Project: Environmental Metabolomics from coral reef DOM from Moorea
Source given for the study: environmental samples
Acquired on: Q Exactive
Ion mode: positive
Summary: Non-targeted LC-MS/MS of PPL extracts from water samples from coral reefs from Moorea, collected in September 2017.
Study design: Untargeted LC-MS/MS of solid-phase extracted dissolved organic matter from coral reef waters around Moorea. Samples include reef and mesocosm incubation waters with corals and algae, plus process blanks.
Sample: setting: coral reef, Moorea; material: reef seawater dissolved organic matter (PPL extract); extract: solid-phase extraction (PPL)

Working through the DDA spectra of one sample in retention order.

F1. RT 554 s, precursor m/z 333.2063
ions = [(81.0701,63.5,"C6H9+"),(95.0857,63.8,"C7H11+"),(105.0700,56.7,"C8H9+"),(107.0857,64.0,"C8H11+"),(109.1014,92.1,"C8H13+"),(119.0857,56.2,"C9H11+"),(133.1013,59.3,"C10H13+"),(143.0858,56.2,"C11H11+ (loss of C9H18O4)"),(145.1014,60.7),(157.1016,76.6,"C12H13+ (loss of C8H16O4)"),(171.1171,58.5,"C13H15+ (loss of C7H14O4)"),(297.1851,70.1,"C20H25O2+ (loss of 2 H2O)"),(315.1956,100.0,"C20H27O3+ (loss of H2O)"),(333.2057,97.6,"precursor")]
Interpretation: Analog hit: 7-hydroxy-10-(hydroxymethyl)-4,8,11,15-tetramethylbicyclo[11.2.0]pentadeca-4,8,14-trien-6-one | CC1=CC(=O)C(O)C(C)=CC(CO)C(C)CC2C=C(C)C2CC1 | [M+H-H2O]+ | delta +31.9898 | +O2. That gives C20H29O4+. The link is tentative.

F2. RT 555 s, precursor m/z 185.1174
ions = [(79.0545,22.1,"C6H7+ (loss of C4H10O3)"),(81.0702,15.1,"C6H9+ (loss of C4H8O3)"),(83.0494,4.6,"C5H7O+ (loss of C5H10O2)"),(83.0858,41.3,"C6H11+ (loss of C4H6O3)"),(93.0701,10.9,"C7H9+ (loss of C3H8O3)"),(97.1014,100.0,"C7H13+ (loss of C3H4O3)"),(107.0857,35.4,"C8H11+ (loss of C2H6O3)"),(111.0807,4.3,"C7H11O+ (loss of C3H6O2)"),(125.0963,52.3,"C8H13O+ (loss of C2H4O2)"),(135.0806,8.6,"C9H11O+ (loss of CH6O2)")]
Interpretation: The ion is C10H17O3+.

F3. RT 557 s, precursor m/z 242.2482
ions = [(86.0602,16.4,"C4H8NO+ (loss of C11H24)"),(87.0681,11.8),(102.0915,2.1,"C5H12NO+ (loss of C10H20)"),(130.1591,1.2),(198.2217,1.3),(214.2168,1.5),(227.2248,37.2),(242.2482,100.0,"precursor")]
Interpretation: The ion is C15H32NO+.

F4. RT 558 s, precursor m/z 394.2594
ions = [(81.0702,39.6,"C6H9+"),(93.0701,31.8,"C7H9+"),(107.0857,37.9,"C8H11+"),(109.1014,100.0,"C8H13+"),(119.0856,33.5,"C9H11+"),(131.0857,33.3,"C10H11+"),(145.1013,40.3),(157.1014,41.8,"C12H13+"),(189.0914,38.6,"C12H13O2+"),(197.1329,36.3,"C15H17+ (loss of C7H19NO5)"),(201.0913,47.9,"C13H13O2+ (loss of C9H23NO3)"),(243.1383,65.5),(299.1996,81.1),(317.2106,44.9,"C20H29O3+ (loss of C2H7NO2)")]
Interpretation: Likely formula C22H32O5 ([M+NH4]+, ion C22H36NO5+).

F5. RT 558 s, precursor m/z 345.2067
ions = [(95.0857,51.7,"C7H11+"),(105.0700,60.3,"C8H9+"),(107.0857,55.0,"C8H11+"),(119.0857,51.3,"C9H11+"),(133.1013,51.5,"C10H13+"),(143.0857,64.1,"C11H11+"),(145.1013,57.9),(157.1013,58.5,"C12H13+ (loss of C9H16O4)"),(169.1015,49.1,"C13H13+ (loss of C8H16O4)"),(177.0913,52.5,"C11H13O2+ (loss of C10H16O2)"),(183.1170,49.2,"C14H15+ (loss of C7H14O4)"),(209.1328,69.3,"C16H17+ (loss of C5H12O4)"),(227.1433,57.2,"C16H19O+ (loss of C5H10O3)"),(345.2064,100.0,"precursor")]
Interpretation: The ion is C21H29O4+.

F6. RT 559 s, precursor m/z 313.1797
ions = [(95.0856,20.7,"C7H11+"),(105.0699,21.3,"C8H9+"),(107.0856,18.3,"C8H11+"),(119.0857,18.8,"C9H11+ (loss of C11H14O3)"),(143.0857,20.3,"C11H11+ (loss of C9H14O3)"),(145.1012,19.1),(157.1012,21.2,"C12H13+ (loss of C8H12O3)"),(169.1014,17.8,"C13H13+ (loss of C7H12O3)"),(183.1168,21.0,"C14H15+ (loss of C6H10O3)"),(209.1327,19.4,"C16H17+ (loss of C4H8O3)"),(249.1651,23.1,"C19H21+ (loss of CH2O2 + H2O)"),(267.1743,21.5,"C19H23O+ (loss of CH2O2)"),(295.1693,48.8,"C20H23O2+ (loss of H2O)"),(313.1790,100.0,"precursor")]
Interpretation: The ion is C20H25O3+.

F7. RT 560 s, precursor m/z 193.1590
ions = [(81.0701,30.5,"C6H9+ (loss of C7H12O)"),(91.0543,16.2,"C7H7+ (loss of C6H14O)"),(93.0700,25.0,"C7H9+ (loss of C6H12O)"),(95.0856,46.5,"C7H11+ (loss of C6H10O)"),(105.0700,20.8,"C8H9+ (loss of C5H12O)"),(107.0856,20.5,"C8H11+ (loss of C5H10O)"),(109.1013,24.9,"C8H13+ (loss of C5H8O)"),(119.0856,38.6,"C9H11+ (loss of C4H10O)"),(133.1013,44.7,"C10H13+ (loss of C3H8O)"),(135.1169,14.7,"C10H15+ (loss of C3H6O)"),(147.1170,22.0,"C11H15+ (loss of C2H6O)"),(149.1327,20.4,"C11H17+ (loss of C2H4O)"),(175.1483,96.5,"C13H19+ (loss of H2O)"),(193.1587,100.0,"precursor")]
Interpretation: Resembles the [M+H]+ spectrum of b-Caryophyllene oxide (C=C1CCC2OC2(C)CCC2C1CC2(C)C, m/z 221.1900); the precursor differs by -C2H4. Formula C13H20O, [M+H]+. The formula is firmer than the structure.

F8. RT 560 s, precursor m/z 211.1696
ions = [(81.0701,47.5,"C6H9+ (loss of C7H14O2)"),(83.0857,32.9,"C6H11+ (loss of C7H12O2)"),(91.0543,14.3,"C7H7+ (loss of C6H16O2)"),(93.0700,22.1,"C7H9+ (loss of C6H14O2)"),(95.0856,100.0,"C7H11+ (loss of C6H12O2)"),(97.0649,14.1,"C6H9O+ (loss of C7H14O)"),(97.1013,24.6,"C7H13+ (loss of C6H10O2)"),(105.0700,15.3,"C8H9+ (loss of C5H14O2)"),(109.1013,56.1,"C8H13+ (loss of C5H10O2)"),(119.0857,31.7),(133.1013,32.3,"C10H13+ (loss of C3H10O2)"),(147.1170,16.1,"C11H15+ (loss of C2H8O2)"),(175.1483,63.5,"C13H19+ (loss of 2 H2O)"),(193.1589,23.7,"C13H21O+ (loss of H2O)")]
Interpretation: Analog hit: 3-hydroxylauric acid | CCCCCCCCCC(O)CC(=O)O | [M+H-H2O]+ | delta +12.0000 | +C. That gives C13H23O2+. Treat the relationship as a lead only.

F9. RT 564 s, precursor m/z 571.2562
ions = [(190.0866,16.9,"C11H12NO2+"),(259.1080,6.7,"C14H15N2O3+"),(309.1472,3.6),(382.1770,100.0,"C21H24N3O4+ (loss of C11H11NO2)"),(553.2451,4.4,"C32H33N4O5+ (loss of H2O)"),(571.2549,15.9,"precursor")]
Interpretation: Likely formula C32H34N4O6 ([M+H]+, ion C32H35N4O6+).

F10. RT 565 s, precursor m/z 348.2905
ions = [(85.1014,15.2,"C6H13+"),(88.0759,3.8,"C4H10NO+"),(91.0544,3.0,"C7H7+"),(100.0759,3.5,"C5H10NO+"),(107.0857,2.0,"C8H11+"),(109.1015,2.0,"C8H13+"),(119.0858,2.2,"C9H11+"),(135.0807,5.2,"C9H11O+"),(222.1495,10.2,"C13H20NO2+ (loss of C9H18)"),(261.2214,4.2,"C18H29O+ (loss of C4H9NO)"),(295.0692,2.2),(313.1793,3.6),(331.1920,3.1),(348.2910,100.0,"precursor")]
Interpretation: The ion is C22H38NO2+.

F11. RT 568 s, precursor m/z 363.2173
ions = [(95.0856,100.0,"C7H11+"),(105.0700,32.5,"C8H9+"),(109.1013,70.2,"C8H13+"),(119.0857,36.9,"C9H11+"),(133.1013,36.4,"C10H13+"),(145.1013,40.0),(157.1014,34.9,"C12H13+"),(159.1171,38.7,"C12H15+"),(163.0756,35.8,"C10H11O2+"),(235.0967,90.5,"C13H15O4+ (loss of C8H16O)"),(243.1384,45.0,"C16H19O2+ (loss of C5H12O3)"),(267.1745,39.8,"C19H23O+ (loss of C2H8O4)"),(285.1848,49.4,"C19H25O2+ (loss of C2H6O3)"),(303.1952,61.0,"C19H27O3+ (loss of C2H4O2)")]
Interpretation: The ion is C21H31O5+.

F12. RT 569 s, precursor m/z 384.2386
ions = [(95.0858,39.9,"C7H11+"),(107.0859,40.3,"C8H11+"),(109.1014,44.1,"C8H13+"),(119.0858,40.5,"C9H11+"),(143.0859,45.6,"C11H11+"),(145.1014,42.8),(157.1015,53.2,"C12H13+"),(197.1329,58.7,"C15H17+ (loss of C5H17NO6)"),(215.1436,48.6),(243.1382,71.6),(261.1490,43.9),(275.1642,96.5,"C17H23O3+ (loss of C3H11NO3)"),(317.1752,54.7,"C19H25O4+ (loss of CH9NO2)"),(335.1855,100.0,"C19H27O5+ (loss of CH7NO)")]
Interpretation: Likely formula C20H30O6 ([M+NH4]+, ion C20H34NO6+).

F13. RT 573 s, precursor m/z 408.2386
ions = [(81.0702,23.5,"C6H9+"),(109.1014,100.0,"C8H13+"),(119.0858,24.8,"C9H11+"),(131.0858,24.1,"C10H11+"),(145.1014,31.8),(157.1014,29.4,"C12H13+"),(159.1171,25.6,"C12H15+"),(169.1015,24.1,"C13H13+"),(197.1328,38.4,"C15H17+"),(253.1956,30.6,"C19H25+ (loss of C3H9NO6)"),(271.2059,23.9,"C19H27O+ (loss of C3H7NO5)"),(281.1899,28.6,"C20H25O+ (loss of C2H9NO5)"),(285.1852,37.0,"C19H25O2+ (loss of C3H9NO4)"),(299.2003,36.0,"C20H27O2+ (loss of C2H7NO4)")]
Interpretation: The ion is C22H34NO6+.

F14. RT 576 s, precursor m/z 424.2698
ions = [(81.0702,29.6,"C6H9+"),(109.1013,24.3,"C8H13+"),(119.0857,26.5,"C9H11+"),(121.1013,33.7,"C9H13+"),(131.0857,30.1,"C10H11+"),(145.1014,24.7),(157.1014,26.7,"C12H13+"),(159.1171,24.7,"C12H15+"),(195.1170,31.2,"C15H15+"),(241.1227,29.5),(251.1797,35.7),(269.1901,27.1),(279.1742,29.0,"C20H23O+ (loss of C3H15NO5)"),(297.1848,100.0,"C20H25O2+ (loss of C3H13NO4)")]
Interpretation: Likely formula C23H34O6 ([M+NH4]+, ion C23H38NO6+).

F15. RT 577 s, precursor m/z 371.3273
ions = [(93.0700,8.1,"C7H9+"),(95.0857,8.3,"C7H11+"),(105.0701,8.0,"C8H9+"),(107.0857,7.9,"C8H11+"),(119.0857,7.9,"C9H11+"),(131.0856,8.4,"C10H11+"),(143.0859,8.8,"C11H11+"),(145.1014,7.9),(157.1013,9.3,"C12H13+"),(181.1015,12.4),(195.1174,13.2),(209.1328,10.1),(268.2638,100.0,"C17H34NO+ (loss of C4H9NO2)"),(279.1748,17.3)]
Interpretation: The ion is C21H43N2O3+.

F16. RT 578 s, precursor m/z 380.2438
ions = [(105.0700,12.0,"C8H9+"),(109.1014,7.8,"C8H13+"),(119.0857,7.6,"C9H11+"),(145.1013,10.5),(177.0913,10.8,"C11H13O2+"),(191.1069,7.2,"C12H15O2+ (loss of C9H19NO3)"),(207.1016,11.7,"C12H15O3+ (loss of C9H19NO2)"),(267.1744,13.3,"C19H23O+ (loss of C2H11NO4)"),(285.1849,24.3,"C19H25O2+ (loss of C2H9NO3)"),(295.1693,16.5,"C20H23O2+ (loss of CH11NO3)"),(313.1798,100.0,"C20H25O3+ (loss of CH9NO2)"),(331.1906,24.6,"C20H27O4+ (loss of CH7NO)"),(345.2067,22.4,"C21H29O4+ (loss of H2O + NH3)"),(363.2172,7.9,"C21H31O5+ (loss of NH3)")]
Interpretation: The ion is C21H34NO5+.

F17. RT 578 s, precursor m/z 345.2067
ions = [(95.0857,23.8,"C7H11+"),(105.0701,34.3,"C8H9+"),(107.0857,24.5,"C8H11+"),(109.1014,22.6,"C8H13+"),(119.0857,28.5,"C9H11+"),(133.1013,21.5,"C10H13+"),(145.1015,32.6),(157.1016,21.9,"C12H13+ (loss of C9H16O4)"),(171.1172,20.4,"C13H15+ (loss of C8H14O4)"),(267.1745,33.2,"C19H23O+ (loss of C2H6O3)"),(285.1849,39.6,"C19H25O2+ (loss of C2H4O2)"),(295.1691,31.4,"C20H23O2+ (loss of CH6O2)"),(313.1797,100.0,"C20H25O3+ (loss of CH4O)"),(345.2059,61.8,"precursor")]
Interpretation: The ion is C21H29O4+.

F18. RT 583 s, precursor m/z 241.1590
ions = [(81.0702,8.9,"C6H9+ (loss of C11H12O)"),(95.0856,9.0,"C7H11+ (loss of C10H10O)"),(143.0858,11.4,"C11H11+ (loss of C6H10O)"),(157.1016,18.4,"C12H13+ (loss of C5H8O)"),(169.1017,9.4,"C13H13+ (loss of C4H8O)"),(171.1172,11.3,"C13H15+ (loss of C4H6O)"),(181.1013,9.9,"C14H13+ (loss of C3H8O)"),(185.1330,11.2,"C14H17+ (loss of C3H4O)"),(195.1171,12.7,"C15H15+ (loss of C2H6O)"),(197.1330,10.7,"C15H17+ (loss of C2H4O)"),(199.1124,8.7,"C14H15O+ (loss of C3H6)"),(213.1642,10.8,"C16H21+ (loss of CO)"),(223.1496,17.9),(241.1595,100.0,"precursor")]
Interpretation: The ion is C17H21O+.

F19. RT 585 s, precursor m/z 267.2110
ions = [(81.0701,8.8,"C6H9+ (loss of C14H18)"),(119.0857,9.2,"C9H11+ (loss of C11H16)"),(143.0857,9.8,"C11H11+ (loss of C9H16)"),(145.1013,11.9),(157.1014,16.3,"C12H13+ (loss of C8H14)"),(159.1170,13.8,"C12H15+ (loss of C8H12)"),(169.1014,16.6,"C13H13+ (loss of C7H14)"),(171.1170,11.3,"C13H15+ (loss of C7H12)"),(183.1171,14.3,"C14H15+ (loss of C6H12)"),(185.1327,8.8,"C14H17+ (loss of C6H10)"),(197.1327,16.4,"C15H17+ (loss of C5H10)"),(211.1484,30.5,"C16H19+ (loss of C4H8)"),(225.1642,12.3,"C17H21+ (loss of C3H6)"),(267.2108,100.0,"precursor")]
Interpretation: The ion is C20H27+.

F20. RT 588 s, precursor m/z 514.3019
ions = [(109.1014,57.0,"C8H13+"),(157.1014,45.2,"C12H13+"),(169.1016,46.8,"C13H13+"),(183.1171,52.5,"C14H15+"),(199.1484,44.6,"C15H19+"),(209.1329,100.0,"C16H17+"),(225.1643,68.3,"C17H21+"),(227.1435,54.5,"C16H19O+"),(255.1382,68.8,"C17H19O2+"),(267.1747,56.8,"C19H23O+"),(271.1694,64.7,"C18H23O2+"),(295.1696,60.3),(313.1798,83.0),(331.1909,72.1)]
Interpretation: Likely formula C26H40O9 ([M+NH4]+, ion C26H44NO9+).

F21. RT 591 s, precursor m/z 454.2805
ions = [(81.0701,6.8,"C6H9+"),(109.1013,100.0,"C8H13+"),(163.0755,15.6,"C10H11O2+"),(171.1170,7.0,"C13H15+"),(195.1173,9.3,"C15H15+"),(209.1326,7.5,"C16H17+"),(215.1069,10.6,"C14H15O2+"),(237.1113,8.5),(239.1068,11.9,"C16H15O2+"),(251.1796,8.1),(253.1226,6.9),(271.1694,7.8),(295.1691,28.0),(327.1955,18.6,"C21H27O3+ (loss of C3H13NO4)")]
Interpretation: Likely formula C24H36O7 ([M+NH4]+, ion C24H40NO7+).

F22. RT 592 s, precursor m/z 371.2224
ions = [(105.0701,22.0,"C8H9+"),(145.1014,22.9),(157.1015,23.0,"C12H13+"),(173.1327,28.9,"C13H17+ (loss of C10H14O4)"),(181.1014,85.3,"C14H13+ (loss of C9H18O4)"),(195.1171,44.5,"C15H15+ (loss of C8H16O4)"),(196.1249,29.6,"C15H16+•"),(209.1328,36.1,"C16H17+ (loss of C7H14O4)"),(223.1123,62.5,"C16H15O+ (loss of C7H16O3)"),(237.1278,23.2,"C17H17O+ (loss of C6H14O3)"),(251.1800,25.3,"C19H23+ (loss of C4H8O4)"),(279.1745,100.0,"C20H23O+ (loss of C3H8O3)"),(311.2003,39.4,"C21H27O2+ (loss of C2H4O2)"),(371.2209,57.0,"precursor")]
Interpretation: The ion is C23H31O4+.

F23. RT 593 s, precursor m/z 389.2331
ions = [(81.0702,67.7,"C6H9+"),(105.0701,60.9,"C8H9+"),(109.1014,60.9,"C8H13+"),(143.0857,71.1,"C11H11+"),(145.1014,62.1),(157.1014,75.4,"C12H13+"),(169.1014,63.6,"C13H13+"),(181.1015,65.8,"C14H13+"),(183.1171,66.0,"C14H15+"),(195.1171,87.6,"C15H15+ (loss of C8H18O5)"),(199.1119,60.6,"C14H15O+ (loss of C9H18O4)"),(209.1328,85.6,"C16H17+ (loss of C7H16O5)"),(283.2056,100.0,"C20H27O+ (loss of C3H6O4)"),(329.2112,62.4,"C21H29O3+ (loss of C2H4O2)")]
Interpretation: The ion is C23H33O5+.

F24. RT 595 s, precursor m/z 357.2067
ions = [(105.0700,41.0,"C8H9+"),(119.0856,44.6,"C9H11+"),(121.1013,97.8,"C9H13+"),(155.0856,45.1,"C12H11+"),(157.1013,43.3,"C12H13+"),(159.1170,44.6,"C12H15+ (loss of C10H14O4)"),(183.1170,43.4,"C14H15+ (loss of C8H14O4)"),(195.1169,79.5,"C15H15+ (loss of C7H14O4)"),(197.1325,41.0,"C15H17+ (loss of C7H12O4)"),(209.1326,62.5,"C16H17+ (loss of C6H12O4)"),(241.1224,53.9,"C16H17O2+ (loss of C6H12O2)"),(251.1795,86.5,"C19H23+ (loss of C3H6O4)"),(279.1742,57.7,"C20H23O+ (loss of C2H6O3)"),(297.1847,100.0,"C20H25O2+ (loss of C2H4O2)")]
Interpretation: The ion is C22H29O4+.

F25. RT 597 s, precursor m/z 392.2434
ions = [(83.0480,20.2),(105.0686,39.7),(107.0842,20.3),(119.0842,30.4),(133.1013,20.9,"C10H13+"),(145.1014,41.3),(177.0913,17.4,"C11H13O2+"),(219.1384,19.5,"C14H19O2+ (loss of C8H15NO3)"),(223.1122,40.3),(241.1227,19.0),(257.1538,58.9,"C17H21O2+ (loss of C5H13NO3)"),(279.1745,50.7,"C20H23O+ (loss of C2H11NO4)"),(297.1849,100.0,"C20H25O2+ (loss of C2H9NO3)"),(315.1957,69.4,"C20H27O3+ (loss of C2H7NO2)")]
Interpretation: Likely formula C22H30O5 ([M+NH4]+, ion C22H34NO5+).

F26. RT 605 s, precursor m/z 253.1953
ions = [(81.0701,7.5,"C6H9+ (loss of C13H16)"),(105.0700,8.7,"C8H9+ (loss of C11H16)"),(109.1013,7.3,"C8H13+ (loss of C11H12)"),(143.0858,7.8,"C11H11+ (loss of C8H14)"),(145.1014,10.7),(155.0858,11.5,"C12H11+ (loss of C7H14)"),(157.1015,13.9,"C12H13+ (loss of C7H12)"),(159.1171,11.3,"C12H15+ (loss of C7H10)"),(169.1014,15.2,"C13H13+ (loss of C6H12)"),(171.1171,8.0,"C13H15+ (loss of C6H10)"),(183.1171,19.1,"C14H15+ (loss of C5H10)"),(197.1327,31.5,"C15H17+ (loss of C4H8)"),(211.1485,13.1,"C16H19+ (loss of C3H6)"),(253.1954,100.0,"precursor")]
Interpretation: The ion is C19H25+.

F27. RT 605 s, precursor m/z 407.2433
ions = [(75.0444,53.6,"C3H7O2+"),(81.0702,56.1,"C6H9+"),(95.0857,53.2,"C7H11+"),(107.0857,49.3,"C8H11+"),(109.1014,100.0,"C8H13+"),(131.0858,54.5,"C10H11+"),(143.0857,65.8,"C11H11+"),(145.1014,69.0),(157.1015,53.9,"C12H13+"),(159.0808,46.4,"C11H11O+"),(169.1015,53.3,"C13H13+"),(173.0963,48.4,"C12H13O+"),(239.1438,50.8),(257.1541,79.3,"C17H21O2+ (loss of C6H14O4)")]
Interpretation: Tentative composition C23H35O6+.

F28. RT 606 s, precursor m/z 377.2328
ions = [(81.0701,70.2,"C6H9+"),(83.0493,56.1),(95.0856,58.7,"C7H11+"),(105.0700,77.6,"C8H9+"),(107.0856,65.0,"C8H11+"),(109.1013,95.1,"C8H13+"),(119.0857,65.1,"C9H11+"),(131.0856,76.2,"C10H11+"),(143.0857,70.5,"C11H11+"),(145.1014,100.0),(157.1014,69.9,"C12H13+"),(159.1171,59.0,"C12H15+"),(197.1327,68.5,"C15H17+ (loss of C7H16O5)"),(299.2004,59.8,"C20H27O2+ (loss of C2H6O3)")]
Interpretation: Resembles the [M+H-H2O]+ spectrum of flexicanlin A (C=C1C(=O)C23C(O)CC4C(C)(C)CCCC4(COC(C)=O)C2C(O)CC1C3O, m/z 375.2166); the precursor differs by +H2. That gives C22H33O5+. The scaffold is a hypothesis.

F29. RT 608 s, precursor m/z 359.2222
ions = [(81.0701,51.9,"C6H9+"),(105.0700,52.8,"C8H9+"),(109.1013,100.0,"C8H13+"),(119.0857,46.7,"C9H11+"),(131.0856,49.2,"C10H11+"),(143.0857,54.0,"C11H11+"),(145.1013,66.5),(157.1014,66.7,"C12H13+"),(159.1171,49.8,"C12H15+"),(171.1170,47.5,"C13H15+ (loss of C9H16O4)"),(197.1327,71.8,"C15H17+ (loss of C7H14O4)"),(253.1952,54.5,"C19H25+ (loss of C3H6O4)"),(281.1897,51.7),(299.2002,68.5,"C20H27O2+ (loss of C2H4O2)")]
Interpretation: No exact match. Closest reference: 7-hydroxy-1,4a-dimethyl-9-oxo-7-propan-2-yl-2,3,4,4b,5,6,10,10a-octahydrophenanthrene-1-carboxylic acid, CC(C)C1(O)C=C2C(=O)CC3C(C)(C(=O)O)CCCC3(C)C2CC1 ([M+H-H2O]+ 317.2111), shifted by +42.0106 (+C2H2O). That gives C22H31O4+. The link is tentative.

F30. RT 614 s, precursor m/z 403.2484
ions = [(81.0701,45.9,"C6H9+"),(93.0700,25.6,"C7H9+"),(105.0700,37.9,"C8H9+"),(107.0856,51.5,"C8H11+"),(109.1013,100.0,"C8H13+"),(119.0856,28.7,"C9H11+"),(121.1013,19.1,"C9H13+"),(123.1169,19.4,"C9H15+"),(131.0857,22.6,"C10H11+"),(133.1013,32.9,"C10H13+"),(143.0857,22.1,"C11H11+"),(145.1013,33.2),(157.1014,27.8,"C12H13+"),(159.1170,20.1,"C12H15+")]
Interpretation: Likely formula C24H34O5 ([M+H]+, ion C24H35O5+).
